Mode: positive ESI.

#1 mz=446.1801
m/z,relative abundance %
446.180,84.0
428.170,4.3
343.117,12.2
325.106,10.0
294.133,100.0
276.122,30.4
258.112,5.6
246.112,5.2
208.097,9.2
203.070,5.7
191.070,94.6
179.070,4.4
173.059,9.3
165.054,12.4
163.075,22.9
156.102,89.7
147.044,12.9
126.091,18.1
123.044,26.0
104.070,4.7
The ion is C23H28NO8+. Estimated probability 0.99. Observed at 1.7 min.
Peak formulas, by exact mass: 446.180: C23H28NO8+ (precursor); 428.170: C23H26NO7+; 343.117: C19H19O6+; 325.106: C19H17O5+; 294.133: C15H20NO5+; 276.122: C15H18NO4+; 258.112: C15H16NO3+; 246.112: C14H16NO3+; 208.097: C11H14NO3+; 203.070: C12H11O3+; 191.070: C11H11O3+; 179.070: C10H11O3+; 173.059: C11H9O2+; 165.054: C9H9O3+; 163.075: C10H11O2+; 156.102: C8H14NO2+; 147.044: C9H7O2+; 126.091: C7H12NO+; 123.044: C7H7O2+; 104.070: C4H10NO2+

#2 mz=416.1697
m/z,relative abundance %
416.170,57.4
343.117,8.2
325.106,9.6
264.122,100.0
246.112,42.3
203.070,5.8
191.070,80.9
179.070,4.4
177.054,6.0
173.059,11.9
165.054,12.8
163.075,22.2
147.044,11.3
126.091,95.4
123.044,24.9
The ion is C22H26NO7+. Estimated probability 1.00. Observed at 1.7 min.
Peak formulas, by exact mass: 416.170: C22H26NO7+ (precursor); 343.117: C19H19O6+; 325.106: C19H17O5+; 264.122: C14H18NO4+; 246.112: C14H16NO3+; 203.070: C12H11O3+; 191.070: C11H11O3+; 179.070: C10H11O3+; 177.054: C10H9O3+; 173.059: C11H9O2+; 165.054: C9H9O3+; 163.075: C10H11O2+; 147.044: C9H7O2+; 126.091: C7H12NO+; 123.044: C7H7O2+

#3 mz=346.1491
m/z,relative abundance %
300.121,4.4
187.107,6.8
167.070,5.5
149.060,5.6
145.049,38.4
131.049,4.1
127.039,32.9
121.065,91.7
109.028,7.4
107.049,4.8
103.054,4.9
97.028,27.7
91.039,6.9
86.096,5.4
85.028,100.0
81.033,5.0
The ion is C15H24NO8+. Estimated probability 1.00. Observed at 1.7 min.
Peak formulas, by exact mass: 167.070: C9H11O3+; 149.060: C9H9O2+; 145.049: C6H9O4+; 131.049: C9H7O+; 127.039: C6H7O3+; 121.065: C8H9O+; 109.028: C6H5O2+; 107.049: C7H7O+; 103.054: C8H7+; 97.028: C5H5O2+; 91.039: C3H7O3+; 85.028: C4H5O2+; 81.033: C5H5O+

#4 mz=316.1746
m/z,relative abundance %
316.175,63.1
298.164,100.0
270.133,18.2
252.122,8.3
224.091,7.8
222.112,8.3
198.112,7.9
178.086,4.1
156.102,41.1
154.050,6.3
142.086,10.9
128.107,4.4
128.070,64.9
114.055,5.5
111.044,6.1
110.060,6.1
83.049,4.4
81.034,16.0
Tentative composition C15H26NO6+. Estimated probability 0.59. Observed at 1.8 min.
Peak formulas, by exact mass: 316.175: C15H26NO6+ (precursor); 298.164: C15H24NO5+; 270.133: C13H20NO5+; 252.122: C13H18NO4+; 222.112: C12H16NO3+; 198.112: C10H16NO3+; 156.102: C8H14NO2+; 154.050: C7H8NO3+; 142.086: C7H12NO2+; 128.107: C7H14NO+; 128.070: C6H10NO2+; 114.055: C5H8NO2+; 111.044: C6H7O2+; 110.060: C6H8NO+; 83.049: C5H7O+; 81.034: C5H5O+

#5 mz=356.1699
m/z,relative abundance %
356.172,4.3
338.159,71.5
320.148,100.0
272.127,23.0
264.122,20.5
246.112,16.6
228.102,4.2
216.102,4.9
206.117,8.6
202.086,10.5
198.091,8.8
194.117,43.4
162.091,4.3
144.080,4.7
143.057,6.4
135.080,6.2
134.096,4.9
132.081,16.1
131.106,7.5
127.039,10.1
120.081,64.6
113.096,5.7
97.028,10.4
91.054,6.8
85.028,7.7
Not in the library, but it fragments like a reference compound (O=CC(NC(Cc1ccccc1)C(=O)O)C(O)C(O)C(O)CO) offset by +28.0313 = +C2H4. (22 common, 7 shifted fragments) Formula C17H25NO7, [M+H]+. Treat the relationship as a lead only. Observed at 1.9 min.
Peak formulas, by exact mass: 356.172: C17H26NO7+ (precursor); 338.159: C17H24NO6+; 320.148: C17H22NO5+; 272.127: C16H18NO3+; 264.122: C14H18NO4+; 246.112: C14H16NO3+; 228.102: C14H14NO2+; 206.117: C12H16NO2+; 194.117: C11H16NO2+; 162.091: C10H12NO+; 144.080: C10H10N+; 135.080: C9H11O+; 132.081: C9H10N+; 127.039: C6H7O3+; 120.081: C8H10N+; 97.028: C5H5O2+; 91.054: C7H7+; 85.028: C4H5O2+

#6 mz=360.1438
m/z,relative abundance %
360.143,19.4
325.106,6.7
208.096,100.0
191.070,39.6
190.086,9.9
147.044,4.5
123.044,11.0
The ion is C19H22NO6+. Estimated probability 0.99. Observed at 1.9 min.
Peak formulas, by exact mass: 360.143: C19H22NO6+ (precursor); 325.106: C19H17O5+; 208.096: C11H14NO3+; 191.070: C11H11O3+; 190.086: C11H12NO2+; 147.044: C9H7O2+; 123.044: C7H7O2+

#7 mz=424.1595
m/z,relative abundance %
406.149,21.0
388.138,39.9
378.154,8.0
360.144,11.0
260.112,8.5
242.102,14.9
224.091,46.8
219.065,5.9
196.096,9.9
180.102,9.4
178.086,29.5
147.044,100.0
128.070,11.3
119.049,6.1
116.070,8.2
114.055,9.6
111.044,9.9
Ion C20H26NO9+, likely [M+H]+ of C20H25NO9; structure open. Estimated probability 0.98. Observed at 2.0 min.
Peak formulas, by exact mass: 406.149: C20H24NO8+; 388.138: C20H22NO7+; 378.154: C19H24NO7+; 360.144: C19H22NO6+; 260.112: C11H18NO6+; 242.102: C11H16NO5+; 224.091: C11H14NO4+; 219.065: C12H11O4+; 196.096: C10H14NO3+; 180.102: C10H14NO2+; 178.086: C10H12NO2+; 147.044: C9H7O2+; 128.070: C6H10NO2+; 119.049: C8H7O+; 116.070: C5H10NO2+; 114.055: C5H8NO2+; 111.044: C6H7O2+
Candidates for C20H25NO9 [M+H]+, with the chance of each: O=C(C=Cc1ccc(O)cc1)OCC1OC(O)(CN2CCCC2C(=O)O)C(O)C1O (in silico) 0.10; O=C(C=Cc1ccc(O)cc1)OC1COC(O)(CN2CCCC2C(=O)O)C(O)C1O (in silico) 0.04; none of these 0.86

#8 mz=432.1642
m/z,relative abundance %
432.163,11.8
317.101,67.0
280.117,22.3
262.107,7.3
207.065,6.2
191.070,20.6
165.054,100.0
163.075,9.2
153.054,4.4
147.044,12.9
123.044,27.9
Tentative composition C22H26NO8+. Estimated probability 0.81. Observed at 2.0 min.
Peak formulas, by exact mass: 432.163: C22H26NO8+ (precursor); 317.101: C17H17O6+; 280.117: C14H18NO5+; 262.107: C14H16NO4+; 207.065: C11H11O4+; 191.070: C11H11O3+; 165.054: C9H9O3+; 163.075: C10H11O2+; 153.054: C8H9O3+; 147.044: C9H7O2+; 123.044: C7H7O2+

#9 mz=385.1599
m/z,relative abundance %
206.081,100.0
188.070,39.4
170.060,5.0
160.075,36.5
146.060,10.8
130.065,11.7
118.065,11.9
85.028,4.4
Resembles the [M+NH4]+ spectrum of Cnidioside A (O=C(O)CCc1cc2ccoc2cc1OC1OC(CO)C(O)C(O)C1O, m/z 386.1446); the precursor differs by +HN -O. (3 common, 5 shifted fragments) Ion C17H25N2O8+, neutral C17H21NO8. Suggests O replaced by NH (such as acid to amide). Treat the relationship as a lead only. Observed at 2.0 min.
Peak formulas, by exact mass: 206.081: C11H12NO3+; 188.070: C11H10NO2+; 160.075: C10H10NO+; 146.060: C9H8NO+; 118.065: C8H8N+; 85.028: C4H5O2+

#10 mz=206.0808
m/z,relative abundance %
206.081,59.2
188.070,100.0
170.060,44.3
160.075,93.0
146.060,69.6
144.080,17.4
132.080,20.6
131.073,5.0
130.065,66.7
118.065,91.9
Level 2: Indolelactic acid | C11H11NO3 | [M+H]+ | O=C(O)C(O)Cc1c[nH]c2ccccc12 May be an in-source fragment of scan 9. Observed at 2.0 min.
Peak formulas, by exact mass: 206.081: C11H12NO3+ (precursor); 188.070: C11H10NO2+; 170.060: C11H8NO+; 160.075: C10H10NO+; 146.060: C9H8NO+; 144.080: C10H10N+; 132.080: C9H10N+ (piece *Cc1c[nH]c2ccccc12); 130.065: C9H8N+ indolylmethyl (quinolinium); 118.065: C8H8N+ (piece *c1c[nH]c2ccccc12)

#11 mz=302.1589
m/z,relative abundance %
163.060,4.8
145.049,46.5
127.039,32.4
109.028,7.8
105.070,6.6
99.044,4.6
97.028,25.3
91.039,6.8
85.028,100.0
Phenylethyl 2-Glucoside, C14H20O6, [M+NH4]+, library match (level 2). SMILES OCC1OC(OCCc2ccccc2)C(O)C(O)C1O Isomers are not excluded. Observed at 2.0 min.
Peak formulas, by exact mass: 163.060: C6H11O5+; 145.049: C6H9O4+; 127.039: C6H7O3+; 109.028: C6H5O2+; 105.070: C8H9+; 99.044: C5H7O2+; 97.028: C5H5O2+; 91.039: C3H7O3+; 85.028: C4H5O2+

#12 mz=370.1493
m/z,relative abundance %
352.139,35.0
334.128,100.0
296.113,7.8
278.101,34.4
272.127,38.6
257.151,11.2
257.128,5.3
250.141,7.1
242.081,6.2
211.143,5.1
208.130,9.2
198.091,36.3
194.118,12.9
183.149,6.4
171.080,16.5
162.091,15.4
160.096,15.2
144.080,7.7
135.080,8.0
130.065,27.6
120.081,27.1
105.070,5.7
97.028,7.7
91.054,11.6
Ion C17H24NO8+, likely [M+H]+ of C17H23NO8; structure open. Estimated probability 0.96. Observed at 2.0 min.
Peak formulas, by exact mass: 352.139: C17H22NO7+; 334.128: C17H20NO6+; 296.113: C14H18NO6+; 278.101: C14H16NO5+; 272.127: C16H18NO3+; 242.081: C14H12NO3+; 198.091: C13H12NO+; 194.118: C11H16NO2+; 171.080: C12H11O+; 162.091: C10H12NO+; 160.096: C7H14NO3+; 144.080: C10H10N+; 135.080: C9H11O+; 130.065: C9H8N+; 120.081: C8H10N+; 105.070: C8H9+; 97.028: C5H5O2+; 91.054: C7H7+
Candidates for C17H23NO8 [M+H]+, with the chance of each: CCOC(=O)C(Cc1ccccc1)NC(=O)C1OC(O)C(O)C(O)C1O (in silico) 0.18; none of these 0.82

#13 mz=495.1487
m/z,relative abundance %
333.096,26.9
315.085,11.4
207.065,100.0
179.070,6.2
The ion is C23H27O12+. Estimated probability 0.99. Observed at 2.1 min.
Peak formulas, by exact mass: 333.096: C17H17O7+; 315.085: C17H15O6+; 207.065: C11H11O4+; 179.070: C10H11O3+

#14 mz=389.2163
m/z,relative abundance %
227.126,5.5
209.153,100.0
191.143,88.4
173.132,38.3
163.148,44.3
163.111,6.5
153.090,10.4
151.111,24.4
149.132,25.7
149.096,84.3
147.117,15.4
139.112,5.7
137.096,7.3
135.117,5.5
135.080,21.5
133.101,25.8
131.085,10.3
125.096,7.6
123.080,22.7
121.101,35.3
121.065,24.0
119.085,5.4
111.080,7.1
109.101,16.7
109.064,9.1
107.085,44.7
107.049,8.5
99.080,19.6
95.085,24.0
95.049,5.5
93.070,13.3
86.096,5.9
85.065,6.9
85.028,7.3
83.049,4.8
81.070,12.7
Ion C19H33O8+, likely [M+H]+ of C19H32O8; structure open. Estimated probability 0.97. Observed at 2.1 min.
Peak formulas, by exact mass: 209.153: C13H21O2+; 191.143: C13H19O+; 173.132: C13H17+; 163.148: C12H19+; 163.111: C11H15O+; 153.090: C9H13O2+; 151.111: C10H15O+; 149.132: C11H17+; 149.096: C10H13O+; 147.117: C11H15+; 139.112: C9H15O+; 137.096: C9H13O+; 135.117: C10H15+; 135.080: C9H11O+; 133.101: C10H13+; 131.085: C10H11+; 125.096: C8H13O+; 123.080: C8H11O+; 121.101: C9H13+; 121.065: C8H9O+; 119.085: C9H11+; 111.080: C7H11O+; 109.101: C8H13+; 109.064: C7H9O+; 107.085: C8H11+; 107.049: C7H7O+; 99.080: C6H11O+; 95.085: C7H11+; 95.049: C6H7O+; 93.070: C7H9+; 85.065: C5H9O+; 85.028: C4H5O2+; 83.049: C5H7O+; 81.070: C6H9+

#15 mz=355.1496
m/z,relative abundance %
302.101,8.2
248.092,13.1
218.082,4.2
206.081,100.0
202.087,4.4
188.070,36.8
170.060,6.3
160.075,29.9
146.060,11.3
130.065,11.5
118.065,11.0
Ion C16H23N2O7+, likely [M+NH4]+ of C16H19NO7; structure open. Estimated probability 1.00. Observed at 2.1 min.
Peak formulas, by exact mass: 302.101: C16H16NO5+; 248.092: C13H14NO4+; 218.082: C12H12NO3+; 206.081: C11H12NO3+; 188.070: C11H10NO2+; 170.060: C11H8NO+; 160.075: C10H10NO+; 146.060: C9H8NO+; 130.065: C9H8N+; 118.065: C8H8N+
Candidates for C16H19NO7 [M+NH4]+, with the chance of each: O=C(O)C(O)Cc1cn(C2OC(CO)C(O)C2O)c2ccccc12 (in silico) 0.15; none of these 0.85

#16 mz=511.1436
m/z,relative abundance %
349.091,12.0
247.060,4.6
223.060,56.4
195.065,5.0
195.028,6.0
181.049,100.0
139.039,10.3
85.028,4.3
The ion is C23H27O13+. Estimated probability 1.00. Observed at 2.1 min.
Peak formulas, by exact mass: 349.091: C17H17O8+; 247.060: C13H11O5+; 223.060: C11H11O5+; 195.065: C10H11O4+; 195.028: C9H7O5+; 181.049: C9H9O4+; 139.039: C7H7O3+; 85.028: C4H5O2+

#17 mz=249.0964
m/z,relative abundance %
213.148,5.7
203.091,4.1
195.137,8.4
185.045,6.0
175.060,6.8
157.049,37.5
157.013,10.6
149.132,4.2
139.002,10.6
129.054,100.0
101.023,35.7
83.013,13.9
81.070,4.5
Ion C10H17O7+, likely [M+H]+ of C10H16O7; structure open. Estimated probability 1.00. Observed at 2.2 min.
Peak formulas, by exact mass: 203.091: C9H15O5+; 185.045: C8H9O5+; 175.060: C7H11O5+; 157.049: C7H9O4+; 129.054: C6H9O3+; 101.023: C4H5O3+; 83.013: C4H3O2+; 81.070: C6H9+

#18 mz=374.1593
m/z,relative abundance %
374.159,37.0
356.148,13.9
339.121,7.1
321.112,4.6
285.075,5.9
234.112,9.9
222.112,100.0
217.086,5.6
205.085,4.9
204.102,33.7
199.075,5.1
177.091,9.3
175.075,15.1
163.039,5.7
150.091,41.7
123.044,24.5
The ion is C20H24NO6+. Estimated probability 1.00. Observed at 2.2 min.
Peak formulas, by exact mass: 374.159: C20H24NO6+ (precursor); 356.148: C20H22NO5+; 321.112: C20H17O4+; 285.075: C16H13O5+; 234.112: C13H16NO3+; 222.112: C12H16NO3+; 217.086: C13H13O3+; 205.085: C12H13O3+; 204.102: C12H14NO2+; 199.075: C13H11O2+; 177.091: C11H13O2+; 175.075: C11H11O2+; 163.039: C9H7O3+; 150.091: C9H12NO+; 123.044: C7H7O2+

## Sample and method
Instrument: Q Exactive
Sample: run type: standard; method: C18 reverse phase, ESI positive, Q Exactive; extract: methanol-water (1:1); material: wine stain extract
Project: phase2 1000 teeth
